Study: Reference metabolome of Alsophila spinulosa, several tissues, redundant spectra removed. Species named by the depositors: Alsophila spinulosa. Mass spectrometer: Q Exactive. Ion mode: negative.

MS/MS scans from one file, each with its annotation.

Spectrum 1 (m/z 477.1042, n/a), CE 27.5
59.014  5 "C2H3O2-"
108.022  4
109.030  56 "C6H5O2-"
111.009  3
133.030  37 "C8H5O2-"
135.045  29 "C8H7O2-"
147.045  3
149.061  7 "C9H9O2-"
152.011  17 "C7H4O4-•"
153.019  71 "C7H5O4-"
161.024  100 "C9H5O3-"
175.040  16 "C10H7O3-"
177.056  9 "C10H9O3-"
179.035  14 "C9H7O4-"
195.030  63 "C9H7O5-"
203.035  36 "C11H7O4-"
221.046  4
225.041  6 "C10H9O6-"
245.046  4
255.051  26 "C11H11O7-"
417.084  35 "C20H17O10- loss of C2H4O2"
477.104  58 "C22H21O12- precursor"
Best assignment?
The ion is C22H21O12-. (p = 1.00)

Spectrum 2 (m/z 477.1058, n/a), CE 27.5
59.014  29 "C2H3O2-"
71.014  5 "C3H3O2-"
101.024  4
109.030  56 "C6H5O2-"
111.009  4
133.030  40 "C8H5O2-"
135.045  36 "C8H7O2-"
147.045  5 "C9H7O2-"
149.061  8 "C9H9O2-"
152.012  18 "C7H4O4-•"
153.019  73 "C7H5O4-"
161.025  100 "C9H5O3-"
175.040  17 "C10H7O3-"
177.056  7 "C10H9O3-"
179.035  16 "C9H7O4-"
195.030  61 "C9H7O5-"
203.035  39 "C11H7O4-"
221.046  4
225.041  6 "C10H9O6-"
245.046  3
255.051  28 "C11H11O7-"
417.083  39 "C20H17O10- loss of C2H4O2"
477.104  49 "C22H21O12- precursor"
Identity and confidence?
The ion is C22H21O12-. (p = 1.00)

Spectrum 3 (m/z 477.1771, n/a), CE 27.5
59.014  44 "C2H3O2-"
71.014  13 "C3H3O2-"
72.993  6 "C2HO3-"
75.009  5 "C2H3O3-"
85.030  4 "C4H5O2-"
89.024  7 "C3H5O3-"
95.014  5 "C5H3O2-"
101.025  7 "C4H5O3-"
105.019  67 "C3H5O4-"
113.025  5 "C5H5O3-"
161.025  5 "C9H5O3-"
172.053  14 "C11H8O2-•"
197.061  6 "C13H9O2-"
199.040  16 "C12H7O3-"
200.048  9
227.035  44 "C13H7O4-"
228.043  20 "C13H8O4-•"
283.134  66 "C18H19O3-"
301.145  16 "C18H21O4-"
309.150  20 "C20H21O3-"
311.129  12 "C19H19O4-"
325.145  5 "C20H21O4-"
327.161  10 "C20H23O4-"
329.139  6 "C19H21O5-"
345.170  9
353.140  12 "C21H21O5-"
371.150  100 "C21H23O6-"
417.251  15
Which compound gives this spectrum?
Best ion formula, uncertain: C24H29O10-. (p = 0.83)

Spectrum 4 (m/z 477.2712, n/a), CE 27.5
55.019  4
59.014  100 "C2H3O2-"
71.014  27 "C3H3O2-"
73.029  7 "C3H5O2-"
83.014  5 "C4H3O2-"
85.030  12 "C4H5O2-"
89.024  14 "C3H5O3-"
101.024  19 "C4H5O3-"
105.019  12 "C3H5O4-"
113.025  11 "C5H5O3-"
119.035  6 "C4H7O4-"
161.046  14 "C6H9O5-"
179.057  4
227.036  9 "C13H7O4-"
283.134  11
371.151  15
417.250  42 "C21H37O8- loss of C2H4O2"
What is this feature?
The ion is C23H41O10-. Likely class: Prenol lipids. (p = 0.99)

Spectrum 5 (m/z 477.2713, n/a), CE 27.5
59.014  100 "C2H3O2-"
71.014  29 "C3H3O2-"
73.030  7 "C3H5O2-"
85.030  12 "C4H5O2-"
88.988  12 "C2HO4-"
89.024  17 "C3H5O3-"
101.025  21 "C4H5O3-"
113.024  12 "C5H5O3-"
119.035  6 "C4H7O4-"
161.046  16 "C6H9O5-"
179.056  6 "C6H11O6-"
283.135  4
371.153  3
417.250  38 "C21H37O8- loss of C2H4O2"
Best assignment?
The ion is C23H41O10-. Likely class: Prenol lipids. (p = 0.99)

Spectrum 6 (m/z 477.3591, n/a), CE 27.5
59.014  16 "C2H3O2-"
62.973  2
208.975  2
252.059  2
373.348  9 "C26H45O-"
397.348  3 "C28H45O- loss of CH4O4"
415.358  52 "C28H47O2- loss of CH2O3"
417.338  61 "C27H45O3- loss of C2H4O2"
477.359  100 "C29H49O5- precursor"
Identity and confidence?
The ion is C29H49O5-. (p = 0.90)

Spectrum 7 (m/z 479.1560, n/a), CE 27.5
59.014  7 "C2H3O2-"
107.050  3
109.030  3
125.024  4
137.024  29 "C7H5O3-"
138.032  15 "C7H6O3-•"
151.040  7 "C8H7O3-"
166.027  10
169.066  5 "C12H9O-"
195.081  7 "C14H11O-"
239.072  20 "C15H11O3-"
257.082  100 "C15H13O4-"
Identity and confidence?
The ion is C23H27O11-. (p = 0.98)

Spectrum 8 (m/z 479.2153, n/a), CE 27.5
59.014  13 "C2H3O2-"
71.014  6 "C3H3O2-"
71.050  5 "C4H7O-"
89.024  5 "C3H5O3-"
97.029  5 "C5H5O2-"
97.066  3 "C6H9O-"
99.009  28 "C4H3O3-"
101.024  7 "C4H5O3-"
109.030  2
113.025  3 "C5H5O3-"
123.081  2
125.097  9 "C8H13O-"
153.019  2
161.024  3
163.113  9 "C11H15O-"
181.124  18 "C11H17O2-"
195.030  2
199.134  10 "C11H19O3-"
207.103  46 "C12H15O3-"
225.113  69 "C12H17O4-"
243.124  42 "C12H19O5-"
479.214  100 "C21H35O12- precursor"
Which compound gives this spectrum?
Likely formula C21H36O12 ([M-H]-, ion C21H35O12-). (p = 0.99)

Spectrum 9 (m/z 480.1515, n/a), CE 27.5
59.014  14 "C2H3O2-"
71.014  6 "C3H3O2-"
72.009  3
96.960  20
109.029  52 "C6H5O2-"
147.045  11 "C9H7O2-"
152.012  6
153.019  100 "C7H5O4-"
164.072  20 "C9H10NO2-"
167.035  8 "C8H7O4-"
177.020  12 "C9H5O4-"
195.030  28 "C9H7O5-"
255.051  21 "C11H11O7-"
315.073  38 "C13H15O9-"
What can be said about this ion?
Ion C22H26NO11-; neutral C22H27NO11, RDBE 10; structure open.

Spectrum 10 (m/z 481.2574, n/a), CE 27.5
78.959  70 "O3P-"
96.970  6 "H2O4P-"
152.996  86 "C3H6O5P-"
171.006  30 "C3H8O6P-"
227.032  4 "C6H12O7P-"
245.043  100 "C6H14O8P-"
253.218  59 "C16H29O2-"
481.257  52 "C22H42O9P- precursor"
Annotation?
[M-H]- of LPG 16:1, C22H43O9P (rule-based lipid annotation).

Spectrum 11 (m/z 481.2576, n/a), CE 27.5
78.959  66 "O3P-"
96.969  6 "H2O4P-"
152.996  88 "C3H6O5P-"
171.006  31 "C3H8O6P-"
245.043  100 "C6H14O8P-"
253.218  51 "C16H29O2-"
481.258  46 "C22H42O9P- precursor"
What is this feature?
lysophosphatidylglycerol; LPG 16:1; C22H43O9P; [M-H]-.

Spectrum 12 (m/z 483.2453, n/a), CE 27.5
55.019  7 "C3H3O-"
57.035  4
59.014  48 "C2H3O2-"
71.014  48 "C3H3O2-"
73.029  28 "C3H5O2-"
83.014  14 "C4H3O2-"
85.030  24 "C4H5O2-"
89.025  8 "C3H5O3-"
99.009  10 "C4H3O3-"
101.024  56 "C4H5O3-"
113.024  20 "C5H5O3-"
119.050  14 "C8H7O-"
125.024  6 "C6H5O3-"
143.035  4
161.024  8 "C9H5O3-"
161.046  13 "C6H9O5-"
291.182  47 "C14H27O6-"
423.224  100 "C19H35O10- loss of C2H4O2"
Which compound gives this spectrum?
Likely formula C19H36O10 ([M+CH3COO]-, ion C21H39O12-). Likely class: Fatty Acyls. (p = 0.91).
Ranked candidates for C19H36O10 [M+CH3COO]-: CCCCCCCCOC1OC(COC2OCC(O)C(O)C2O)C(O)C(O)C1O (0.10) | none of these (0.90)

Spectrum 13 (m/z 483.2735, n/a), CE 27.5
78.959  20 "O3P-"
152.996  28 "C3H6O5P-"
255.233  100 "C16H31O2-"
483.273  39 "C22H44O9P- precursor"
What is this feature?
lysophosphatidylglycerol; LPG 16:0; C22H45O9P; [M-H]-.

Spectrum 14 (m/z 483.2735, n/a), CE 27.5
78.959  8 "O3P-"
152.996  12 "C3H6O5P-"
255.233  100 "C16H31O2-"
483.273  24 "C22H44O9P- precursor"
What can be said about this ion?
Level 3: LPG 16:0 | C22H45O9P | [M-H]-. The spectrum gives chain length, not branching or attachment site.

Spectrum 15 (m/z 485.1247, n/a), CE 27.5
109.030  45 "C6H5O2-"
134.037  6
135.045  18 "C8H7O2-"
159.045  11 "C10H7O2-"
173.061  6 "C11H9O2-"
185.062  9
191.056  17
197.061  12 "C13H9O2-"
199.040  13 "C12H7O3-"
201.055  6 "C12H9O3-"
212.048  6
213.056  27 "C13H9O3-"
224.047  6
225.056  6 "C14H9O3-"
229.050  8 "C13H9O4-"
240.042  7
241.051  69 "C14H9O4-"
242.059  12 "C14H10O4-•"
243.067  40 "C14H11O4-"
253.052  9 "C15H9O4-"
265.050  6 "C16H9O4-"
291.065  6
305.081  6 "C19H13O4-"
307.098  6 "C19H15O4-"
333.076  7
357.076  7 "C22H13O5-"
375.088  56 "C22H15O6-"
485.124  100 "C28H21O8- precursor"
What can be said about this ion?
The ion is C28H21O8-. (p = 1.00)

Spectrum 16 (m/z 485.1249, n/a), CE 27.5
109.030  40 "C6H5O2-"
135.045  15 "C8H7O2-"
159.045  22 "C10H7O2-"
171.045  3
173.060  5 "C11H9O2-"
185.061  11 "C12H9O2-"
196.053  4
197.061  12 "C13H9O2-"
199.040  11 "C12H7O3-"
201.055  9 "C12H9O3-"
212.047  3
213.056  26 "C13H9O3-"
225.056  6 "C14H9O3-"
229.050  7 "C13H9O4-"
240.043  5
241.051  74 "C14H9O4-"
242.058  10 "C14H10O4-•"
243.066  39 "C14H11O4-"
253.051  7 "C15H9O4-"
265.050  7 "C16H9O4-"
291.066  6 "C18H11O4-"
305.082  4 "C19H13O4-"
307.098  7 "C19H15O4-"
333.077  6 "C20H13O5-"
357.078  7 "C22H13O5-"
363.089  3
375.088  46 "C22H15O6-"
485.125  100 "C28H21O8- precursor"
Identity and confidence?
The ion is C28H21O8-. (p = 1.00)

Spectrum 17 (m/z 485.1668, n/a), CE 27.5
75.009  8 "C2H3O3-"
85.029  14 "C4H5O2-"
87.009  6 "C3H3O3-"
97.066  7 "C6H9O-"
133.030  6 "C8H5O2-"
134.037  100 "C8H6O2-•"
135.045  10 "C8H7O2-"
177.019  4
177.041  8 "C6H9O6-"
178.027  17 "C9H6O4-•"
231.103  4
243.067  7 "C14H11O4-"
275.093  8 "C15H15O5-"
307.119  54 "C16H19O6-"
What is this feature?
The ion is C22H29O12-. (p = 0.98)

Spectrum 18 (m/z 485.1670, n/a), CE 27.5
59.014  59 "C2H3O2-"
71.014  29 "C3H3O2-"
71.050  16 "C4H7O-"
73.030  42 "C3H5O2-"
83.014  8 "C4H3O2-"
85.030  4 "C4H5O2-"
101.024  18 "C4H5O3-"
105.035  7 "C7H5O-"
113.024  6 "C5H5O3-"
121.030  29 "C7H5O2-"
123.045  6 "C7H7O2-"
134.037  21 "C8H6O2-•"
149.097  4
161.025  100 "C9H5O3-"
177.092  4 "C11H13O2-"
189.020  20
219.030  6 "C11H7O5-"
221.082  56 "C12H13O4-"
What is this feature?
The ion is C22H29O12-. (p = 0.99)

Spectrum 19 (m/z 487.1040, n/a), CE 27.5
59.014  5 "C2H3O2-"
109.030  6 "C6H5O2-"
130.042  3
131.050  6 "C9H7O-"
135.045  22 "C8H7O2-"
159.045  68 "C10H7O2-"
161.024  5 "C9H5O3-"
174.032  5
185.061  4
199.040  3
203.035  12 "C11H7O4-"
227.072  6 "C14H11O3-"
239.072  4
241.051  5 "C14H9O4-"
255.067  9 "C15H11O4-"
263.072  5 "C17H11O3-"
265.051  5 "C16H9O4-"
279.065  3
282.054  6
283.061  100 "C16H11O5-"
307.061  10 "C18H11O5-"
325.072  3
351.052  18 "C19H11O7-"
443.114  4
487.104  18 "C27H19O9- precursor"
What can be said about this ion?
Likely formula C27H20O9 ([M-H]-, ion C27H19O9-). (p = 1.00)

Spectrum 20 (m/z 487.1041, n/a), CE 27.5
59.014  8 "C2H3O2-"
109.029  5 "C6H5O2-"
130.042  4
131.050  6 "C9H7O-"
135.045  25 "C8H7O2-"
147.045  4 "C9H7O2-"
159.045  57 "C10H7O2-"
161.025  4 "C9H5O3-"
174.032  6
185.061  5 "C12H9O2-"
203.036  12 "C11H7O4-"
209.062  4
213.057  4
227.072  9 "C14H11O3-"
237.057  5 "C15H9O3-"
239.071  3
241.051  4 "C14H9O4-"
255.067  10 "C15H11O4-"
263.071  4 "C17H11O3-"
265.050  6 "C16H9O4-"
266.059  3
282.054  8
283.061  100 "C16H11O5-"
307.062  11 "C18H11O5-"
309.042  3
351.051  16 "C19H11O7-"
401.104  4
487.100  9 "C27H19O9- precursor"
What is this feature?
Likely formula C27H20O9 ([M-H]-, ion C27H19O9-). (p = 1.00)

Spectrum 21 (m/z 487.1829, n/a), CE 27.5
59.014  100 "C2H3O2-"
69.035  8 "C4H5O-"
71.014  68 "C3H3O2-"
73.029  16 "C3H5O2-"
81.035  7 "C5H5O-"
83.014  10 "C4H3O2-"
85.030  14 "C4H5O2-"
89.024  74 "C3H5O3-"
97.030  10 "C5H5O2-"
99.009  3 "C4H3O3-"
101.024  16 "C4H5O3-"
113.024  12 "C5H5O3-"
115.040  4 "C5H7O3-"
125.024  28 "C6H5O3-"
131.035  9 "C5H7O4-"
133.066  52 "C9H9O-"
135.045  11
149.045  18 "C5H9O5-"
161.024  10
179.035  3
191.056  8 "C7H11O6-"
221.155  7
233.067  15
265.144  8
293.089  57 "C11H17O9-"
427.160  6
What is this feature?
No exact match. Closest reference: Lusitanicoside, C=CCc1ccc(OC2OC(COC3OC(C)C(O)C(O)C3O)C(O)C(O)C2O)cc1 ([M-H]- 441.1766), shifted by +46.0055 (+CH2O2). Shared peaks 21, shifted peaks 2. That gives C22H32O12 ([M-H]-). The scaffold is a hypothesis.

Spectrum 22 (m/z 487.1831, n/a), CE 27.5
55.019  3
57.035  4
59.014  100 "C2H3O2-"
71.014  29 "C3H3O2-"
73.029  20 "C3H5O2-"
83.014  6 "C4H3O2-"
85.030  12 "C4H5O2-"
89.024  12 "C3H5O3-"
96.960  7
101.024  23 "C4H5O3-"
113.025  11 "C5H5O3-"
119.035  4 "C4H7O4-"
121.066  3
177.129  4 "C12H17O-"
195.139  5 "C12H19O2-"
221.119  6 "C13H17O3-"
357.193  4 "C18H29O7-"
401.182  18 "C19H29O9- loss of C3H2O3"
443.193  83 "C21H31O10- loss of CO2"
Which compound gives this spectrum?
Likely formula C22H32O12 ([M-H]-, ion C22H31O12-). (p = 0.98)
